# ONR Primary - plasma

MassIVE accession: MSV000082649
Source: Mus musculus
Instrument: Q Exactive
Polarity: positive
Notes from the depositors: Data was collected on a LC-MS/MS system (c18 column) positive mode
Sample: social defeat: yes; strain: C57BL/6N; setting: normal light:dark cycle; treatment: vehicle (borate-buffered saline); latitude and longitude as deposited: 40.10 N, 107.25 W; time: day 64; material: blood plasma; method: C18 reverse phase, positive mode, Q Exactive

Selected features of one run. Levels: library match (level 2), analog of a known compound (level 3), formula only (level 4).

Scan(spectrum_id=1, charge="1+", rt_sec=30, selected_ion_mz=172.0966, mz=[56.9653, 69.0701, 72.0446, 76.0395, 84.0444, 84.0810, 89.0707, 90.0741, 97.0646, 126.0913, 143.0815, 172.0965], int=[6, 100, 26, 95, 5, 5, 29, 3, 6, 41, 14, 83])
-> Ion formula C8H14NO3+; adduct and structure open. Likely class: Carboxylic acids and derivatives. (p = 1.00).
Assigned peaks: 172.0965 C8H14NO3+ precursor; 126.0913 C7H12NO+ (loss of CH2O2); 97.0646 C6H9O+ (loss of C2H5NO2); 84.0810 C5H10N+ (loss of C3H4O3); 84.0444 C4H6NO+ (loss of C4H8O2); 76.0395 C2H6NO2+ (loss of C6H8O); 72.0446 C3H6NO+; 69.0701 C5H9+

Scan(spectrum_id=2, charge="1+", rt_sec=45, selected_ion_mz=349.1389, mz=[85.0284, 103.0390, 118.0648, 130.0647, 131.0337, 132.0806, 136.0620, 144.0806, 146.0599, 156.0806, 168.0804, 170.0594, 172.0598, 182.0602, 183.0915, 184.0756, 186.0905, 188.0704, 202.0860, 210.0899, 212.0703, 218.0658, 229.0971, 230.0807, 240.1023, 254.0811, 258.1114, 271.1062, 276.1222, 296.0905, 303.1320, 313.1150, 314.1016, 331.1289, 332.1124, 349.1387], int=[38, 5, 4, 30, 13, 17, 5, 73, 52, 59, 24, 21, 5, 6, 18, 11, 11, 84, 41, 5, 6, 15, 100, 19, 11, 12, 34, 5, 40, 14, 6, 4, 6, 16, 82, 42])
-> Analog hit: 1-beta-D-Glucopyranosyl-L-tryptophan | NC(Cc1cn(C2OC(CO)C(O)C(O)C2O)c2ccccc12)C(=O)O | [M+H]+ | delta -18.0106 | -H2O. That gives C17H21N2O6+. Reads as water lost: an anhydro form, or an in-source dehydration ion of the same compound. The formula is firmer than the structure.
Assigned peaks: 349.1387 C17H21N2O6+ precursor; 332.1124 C17H18NO6+ (loss of NH3); 314.1016 C17H16NO5+ (loss of H2O + NH3); 296.0905 C17H14NO4+ (loss of 2 H2O + NH3); 276.1222 C15H18NO4+ (loss of C2H3NO2); 258.1114 C15H16NO3+ (loss of C2H5NO3); 240.1023 C15H14NO2+; 230.0807 C13H12NO3+; 229.0971 C13H13N2O2+; 218.0658 C8H12NO6+; 212.0703 C13H10NO2+; 202.0860 C12H12NO2+; 188.0704 C11H10NO2+; 186.0905 C12H12NO+; 184.0756 C12H10NO+; 183.0915 C12H11N2+; 182.0602 C12H8NO+; 172.0598 C7H10NO4+; 170.0594 C11H8NO+; 168.0804 C12H10N+; 156.0806 C11H10N+; 146.0599 C9H8NO+; 144.0806 C10H10N+; 132.0806 C9H10N+; 130.0647 C9H8N+; 118.0648 C8H8N+; 85.0284 C4H5O2+

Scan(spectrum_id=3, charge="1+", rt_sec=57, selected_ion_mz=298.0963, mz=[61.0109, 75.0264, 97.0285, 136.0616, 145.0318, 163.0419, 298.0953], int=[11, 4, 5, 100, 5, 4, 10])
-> 5'-methylthioadenosine, C11H15N5O3S, [M+H]+, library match (level 2). SMILES CSCC1OC(n2cnc3c(N)ncnc32)C(O)C1O. Belongs to Nucleosides, nucleotides, and analogues > 5-deoxyribonucleosides.
Assigned peaks: 298.0953 C11H16N5O3S+ precursor; 163.0419 C6H11O3S+ from *C1OC(CSC)C(O)C1O; 145.0318 C6H9O2S+; 136.0616 C5H6N5+ protonated adenine; 97.0285 C5H5O2+; 75.0264 C3H7S+; 61.0109 C2H5S+

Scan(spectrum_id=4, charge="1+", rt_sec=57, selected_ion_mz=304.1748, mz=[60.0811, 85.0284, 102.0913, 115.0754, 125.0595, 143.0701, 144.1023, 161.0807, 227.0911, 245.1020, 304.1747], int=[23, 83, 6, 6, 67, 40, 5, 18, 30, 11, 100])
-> acylcarnitine; CAR 7:1;O2; C14H25NO6; [M+H]+. The places of the oxygens and of any double bond are not determined.
Assigned peaks: 304.1747 C14H26NO6+ precursor; 245.1020 C11H17O6+ (loss of C3H9N); 227.0911 C11H15O5+ (loss of C3H11NO); 161.0807 C7H13O4+; 144.1023 C7H14NO2+; 143.0701 C7H11O3+; 125.0595 C7H9O2+; 115.0754 C6H11O2+; 102.0913 C5H12NO+; 85.0284 C4H5O2+; 60.0811 C3H10N+

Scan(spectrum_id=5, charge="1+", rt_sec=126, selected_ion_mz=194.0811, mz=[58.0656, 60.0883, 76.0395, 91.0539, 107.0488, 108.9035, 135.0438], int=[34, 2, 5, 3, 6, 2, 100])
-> Ion formula C10H12NO3+; adduct and structure open. (p = 0.99).
Ranked candidates for C10H11NO3 [M+H]+: Phenylacetylglycine, O=C(O)CNC(=O)Cc1ccccc1 (0.22); something else (0.78)
Assigned peaks: 135.0438 C8H7O2+ (loss of C2H5NO); 107.0488 C7H7O+ (loss of C3H5NO2); 76.0395 C2H6NO2+; 58.0656 C3H8N+

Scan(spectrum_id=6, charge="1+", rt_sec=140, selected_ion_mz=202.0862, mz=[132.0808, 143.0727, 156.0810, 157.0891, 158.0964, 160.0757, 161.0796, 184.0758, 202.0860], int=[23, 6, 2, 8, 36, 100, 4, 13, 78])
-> Ion formula C12H12NO2+; adduct and structure open. (p = 0.99).
Assigned peaks: 202.0860 C12H12NO2+ precursor; 184.0758 C12H10NO+ (loss of H2O); 160.0757 C10H10NO+ (loss of C2H2O); 158.0964 C11H12N+ (loss of CO2); 132.0808 C9H10N+ (loss of C3H2O2)

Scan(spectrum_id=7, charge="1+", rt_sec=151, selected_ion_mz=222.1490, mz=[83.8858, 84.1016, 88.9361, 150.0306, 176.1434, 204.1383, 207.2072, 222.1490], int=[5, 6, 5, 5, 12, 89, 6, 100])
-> Ion formula C13H20NO2+; adduct and structure open. (p = 0.97).
Assigned peaks: 222.1490 C13H20NO2+ precursor; 204.1383 C13H18NO+ (loss of H2O); 176.1434 C12H18N+ (loss of CH2O2)

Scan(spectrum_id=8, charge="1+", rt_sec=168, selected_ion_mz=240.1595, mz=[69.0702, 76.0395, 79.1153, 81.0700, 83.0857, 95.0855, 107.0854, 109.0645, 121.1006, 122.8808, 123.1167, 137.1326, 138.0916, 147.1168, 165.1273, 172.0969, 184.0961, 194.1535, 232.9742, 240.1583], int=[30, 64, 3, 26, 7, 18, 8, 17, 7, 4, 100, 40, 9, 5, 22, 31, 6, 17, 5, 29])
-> Ion C13H22NO3+, likely [M+H]+ of C13H21NO3; structure open. Likely class: Carboxylic acids and derivatives. (p = 0.74).
Ranked candidates for C13H21NO3 [M+H]+: CC(C)=CCCC(C)=CCC(=O)NCC(=O)O (in silico) (0.10); C=C(C)C(CC=C(C)C)CC(=O)NCC(=O)O (in silico) (0.04); something else (0.86)
Assigned peaks: 240.1583 C13H22NO3+ precursor; 194.1535 C12H20NO+ (loss of CH2O2); 184.0961 C9H14NO3+ (loss of C4H8); 172.0969 C8H14NO3+ (loss of C5H8); 165.1273 C11H17O+ (loss of C2H5NO2); 147.1168 C11H15+ (loss of C2H7NO3); 138.0916 C8H12NO+; 137.1326 C10H17+; 123.1167 C9H15+; 121.1006 C9H13+; 109.0645 C7H9O+; 107.0854 C8H11+; 95.0855 C7H11+; 83.0857 C6H11+; 81.0700 C6H9+; 76.0395 C2H6NO2+; 69.0702 C5H9+

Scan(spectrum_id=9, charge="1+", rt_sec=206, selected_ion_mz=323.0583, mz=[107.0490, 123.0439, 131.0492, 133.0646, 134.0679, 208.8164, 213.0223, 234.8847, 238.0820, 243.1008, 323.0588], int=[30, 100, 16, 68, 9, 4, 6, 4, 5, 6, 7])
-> Ion C15H15O6S+, likely [M+H]+ of C15H14O6S; structure open. (p = 0.98).
Ranked candidates for C15H14O6S [M+H]+: O=S(=O)(O)Oc1ccc(C2COc3cc(O)ccc3C2)cc1 (0.31); something else (0.69)
Assigned peaks: 323.0588 C15H15O6S+ precursor; 243.1008 C15H15O3+ (loss of SO3); 213.0223 C9H9O4S+; 133.0646 C9H9O+; 131.0492 C9H7O+; 123.0439 C7H7O2+; 107.0490 C7H7O+

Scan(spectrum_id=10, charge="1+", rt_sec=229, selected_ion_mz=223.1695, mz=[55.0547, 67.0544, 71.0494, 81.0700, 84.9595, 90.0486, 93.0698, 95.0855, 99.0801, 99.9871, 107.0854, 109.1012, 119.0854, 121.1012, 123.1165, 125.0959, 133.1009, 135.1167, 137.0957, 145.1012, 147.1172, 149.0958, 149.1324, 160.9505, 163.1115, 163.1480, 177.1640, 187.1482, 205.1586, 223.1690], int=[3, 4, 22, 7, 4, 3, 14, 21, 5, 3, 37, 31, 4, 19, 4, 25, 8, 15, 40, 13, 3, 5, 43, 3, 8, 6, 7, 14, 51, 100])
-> Ion formula C14H23O2+; adduct and structure open. (p = 1.00).
Assigned peaks: 223.1690 C14H23O2+ precursor; 205.1586 C14H21O+ (loss of H2O); 187.1482 C14H19+ (loss of 2 H2O); 177.1640 C13H21+ (loss of CH2O2); 163.1480 C12H19+ (loss of C2H4O2); 163.1115 C11H15O+ (loss of C3H8O); 149.1324 C11H17+ (loss of C3H6O2); 149.0958 C10H13O+ (loss of C4H10O); 147.1172 C11H15+ (loss of C3H8O2); 145.1012 C11H13+ (loss of C3H10O2); 137.0957 C9H13O+ (loss of C5H10O); 135.1167 C10H15+ (loss of C4H8O2); 133.1009 C10H13+ (loss of C4H10O2); 125.0959 C8H13O+ (loss of C6H10O); 123.1165 C9H15+; 121.1012 C9H13+; 119.0854 C9H11+; 109.1012 C8H13+; 107.0854 C8H11+; 99.0801 C6H11O+; 95.0855 C7H11+; 93.0698 C7H9+; 81.0700 C6H9+; 71.0494 C4H7O+; 67.0544 C5H7+; 55.0547 C4H7+

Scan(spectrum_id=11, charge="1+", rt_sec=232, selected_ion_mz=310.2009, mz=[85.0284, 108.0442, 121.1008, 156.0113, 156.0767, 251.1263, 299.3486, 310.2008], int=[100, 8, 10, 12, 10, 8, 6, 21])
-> Ion formula C17H28NO4+; adduct and structure open. Likely class: Fatty Acyls. (p = 0.94).
Assigned peaks: 310.2008 C17H28NO4+ precursor; 121.1008 C9H13+; 108.0442 C6H6NO+; 85.0284 C4H5O2+

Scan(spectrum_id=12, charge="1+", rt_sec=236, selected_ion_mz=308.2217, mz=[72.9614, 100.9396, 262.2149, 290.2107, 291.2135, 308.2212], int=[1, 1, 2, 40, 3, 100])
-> Ion C18H30NO3+, likely [M+H]+ of C18H29NO3; structure open. (p = 0.99).
Ranked candidates for C18H29NO3 [M+H]+: 1-hydroxy-12-(5-hydroxy-6-methylpyridin-2-yl)dodecan-6-one, Cc1nc(CCCCCCC(=O)CCCCCO)ccc1O (0.06); 12-(4-hydroxyanilino)dodecanoic acid, O=C(O)CCCCCCCCCCCNc1ccc(O)cc1 (0.04); O=C(O)CC1(CN2CC3(CCCCC3)CC2=O)CCCCC1 (0.03); something else (0.87)
Assigned peaks: 308.2212 C18H30NO3+ precursor; 290.2107 C18H28NO2+ (loss of H2O)

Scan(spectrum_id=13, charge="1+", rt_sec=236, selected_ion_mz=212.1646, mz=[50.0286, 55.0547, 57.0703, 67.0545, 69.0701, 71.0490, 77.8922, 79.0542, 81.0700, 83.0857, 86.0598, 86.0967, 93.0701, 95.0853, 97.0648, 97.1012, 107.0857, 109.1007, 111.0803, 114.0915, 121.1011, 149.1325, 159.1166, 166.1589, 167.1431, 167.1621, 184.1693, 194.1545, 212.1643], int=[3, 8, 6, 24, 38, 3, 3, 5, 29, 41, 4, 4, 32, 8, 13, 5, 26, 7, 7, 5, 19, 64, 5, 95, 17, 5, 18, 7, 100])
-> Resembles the [M+H-H2O]+ spectrum of Dodecanedioic acid (O=C(O)CCCCCCCCCCC(=O)O, m/z 213.1485); the precursor differs by +HN -O. Ion formula C12H22NO2+. The scaffold is a hypothesis.
Assigned peaks: 212.1643 C12H22NO2+ precursor; 167.1431 C11H19O+ (loss of CH3NO); 166.1589 C11H20N+ (loss of CH2O2); 159.1166 C12H15+ (loss of 2 H2O + NH3); 149.1325 C11H17+ (loss of CH5NO2); 121.1011 C9H13+ (loss of C3H9NO2); 114.0915 C6H12NO+ (loss of C6H10O); 111.0803 C7H11O+; 109.1007 C8H13+; 107.0857 C8H11+; 97.1012 C7H13+; 97.0648 C6H9O+; 95.0853 C7H11+; 93.0701 C7H9+; 83.0857 C6H11+; 81.0700 C6H9+; 79.0542 C6H7+; 71.0490 C4H7O+; 69.0701 C5H9+; 67.0545 C5H7+; 57.0703 C4H9+; 55.0547 C4H7+

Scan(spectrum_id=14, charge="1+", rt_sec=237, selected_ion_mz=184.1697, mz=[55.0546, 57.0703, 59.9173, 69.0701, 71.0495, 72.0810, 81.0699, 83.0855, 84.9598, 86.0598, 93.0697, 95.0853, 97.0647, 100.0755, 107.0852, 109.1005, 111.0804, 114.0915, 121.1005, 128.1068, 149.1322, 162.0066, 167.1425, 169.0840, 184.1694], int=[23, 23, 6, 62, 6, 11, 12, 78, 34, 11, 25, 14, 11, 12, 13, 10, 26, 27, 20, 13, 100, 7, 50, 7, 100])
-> Ion formula C11H22NO+; adduct and structure open. (p = 0.99) Co-elutes with 13, which gives this ion as a fragment: possibly formed in the source.
Assigned peaks: 184.1694 C11H22NO+ precursor; 167.1425 C11H19O+ (loss of NH3); 149.1322 C11H17+ (loss of H2O + NH3); 128.1068 C7H14NO+ (loss of C4H8); 121.1005 C9H13+ (loss of C2H9NO); 114.0915 C6H12NO+ (loss of C5H10); 111.0804 C7H11O+ (loss of C4H11N); 109.1005 C8H13+ (loss of C3H9NO); 107.0852 C8H11+ (loss of C3H11NO); 100.0755 C5H10NO+ (loss of C6H12); 97.0647 C6H9O+ (loss of C5H13N); 95.0853 C7H11+ (loss of C4H11NO); 93.0697 C7H9+ (loss of C4H13NO); 86.0598 C4H8NO+ (loss of C7H14); 83.0855 C6H11+; 81.0699 C6H9+; 72.0810 C4H10N+; 71.0495 C4H7O+; 69.0701 C5H9+; 57.0703 C4H9+; 55.0546 C4H7+

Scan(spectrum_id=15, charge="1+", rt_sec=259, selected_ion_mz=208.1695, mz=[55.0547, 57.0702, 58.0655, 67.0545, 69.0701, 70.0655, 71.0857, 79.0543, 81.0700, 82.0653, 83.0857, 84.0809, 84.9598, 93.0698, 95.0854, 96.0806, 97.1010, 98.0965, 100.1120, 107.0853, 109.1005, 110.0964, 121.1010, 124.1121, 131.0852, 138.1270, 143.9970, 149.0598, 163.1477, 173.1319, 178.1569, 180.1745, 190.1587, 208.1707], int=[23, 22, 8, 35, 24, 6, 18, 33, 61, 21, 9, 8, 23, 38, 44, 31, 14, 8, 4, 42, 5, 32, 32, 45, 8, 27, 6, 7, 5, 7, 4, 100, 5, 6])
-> Ion formula C13H22NO+; adduct and structure open. (p = 0.97).
Assigned peaks: 208.1707 C13H22NO+ precursor; 190.1587 C13H20N+ (loss of H2O); 180.1745 C12H22N+ (loss of CO); 173.1319 C13H17+ (loss of H2O + NH3); 163.1477 C12H19+ (loss of CH3NO); 138.1270 C9H16N+ (loss of C4H6O); 131.0852 C10H11+ (loss of C3H11NO); 124.1121 C8H14N+ (loss of C5H8O); 121.1010 C9H13+ (loss of C4H9NO); 110.0964 C7H12N+ (loss of C6H10O); 109.1005 C8H13+ (loss of C5H9NO); 107.0853 C8H11+; 100.1120 C6H14N+; 98.0965 C6H12N+; 97.1010 C7H13+; 96.0806 C6H10N+; 95.0854 C7H11+; 93.0698 C7H9+; 84.0809 C5H10N+; 83.0857 C6H11+; 82.0653 C5H8N+; 81.0700 C6H9+; 79.0543 C6H7+; 71.0857 C5H11+; 70.0655 C4H8N+; 69.0701 C5H9+; 67.0545 C5H7+; 58.0655 C3H8N+; 57.0702 C4H9+; 55.0547 C4H7+

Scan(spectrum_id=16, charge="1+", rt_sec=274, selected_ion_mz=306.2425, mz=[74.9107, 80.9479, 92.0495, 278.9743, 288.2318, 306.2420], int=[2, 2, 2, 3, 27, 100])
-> Ion formula C19H32NO2+; adduct and structure open. (p = 0.99).
Assigned peaks: 306.2420 C19H32NO2+ precursor; 288.2318 C19H30NO+ (loss of H2O); 92.0495 C6H6N+

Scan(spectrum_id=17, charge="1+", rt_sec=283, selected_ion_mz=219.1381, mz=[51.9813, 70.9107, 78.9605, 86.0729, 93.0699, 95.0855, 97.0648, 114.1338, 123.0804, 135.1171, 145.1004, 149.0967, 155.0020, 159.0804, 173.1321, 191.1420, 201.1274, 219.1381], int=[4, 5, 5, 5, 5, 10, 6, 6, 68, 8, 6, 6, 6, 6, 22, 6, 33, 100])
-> Ion formula C14H19O2+; adduct and structure open. (p = 0.99).
Assigned peaks: 219.1381 C14H19O2+ precursor; 201.1274 C14H17O+ (loss of H2O); 191.1420 C13H19O+ (loss of CO); 173.1321 C13H17+ (loss of CH2O2); 159.0804 C11H11O+ (loss of C3H8O); 149.0967 C10H13O+ (loss of C4H6O); 145.1004 C11H13+ (loss of C3H6O2); 135.1171 C10H15+ (loss of C4H4O2); 123.0804 C8H11O+ (loss of C6H8O); 97.0648 C6H9O+; 95.0855 C7H11+; 93.0699 C7H9+

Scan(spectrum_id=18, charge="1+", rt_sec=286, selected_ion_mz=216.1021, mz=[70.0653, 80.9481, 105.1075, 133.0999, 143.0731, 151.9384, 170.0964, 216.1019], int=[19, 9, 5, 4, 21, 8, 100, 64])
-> Ion C13H14NO2+, likely [M+H]+ of C13H13NO2; structure open. (p = 0.92).
Assigned peaks: 216.1019 C13H14NO2+ precursor; 170.0964 C12H12N+ (loss of CH2O2); 143.0731 C10H9N+•; 70.0653 C4H8N+
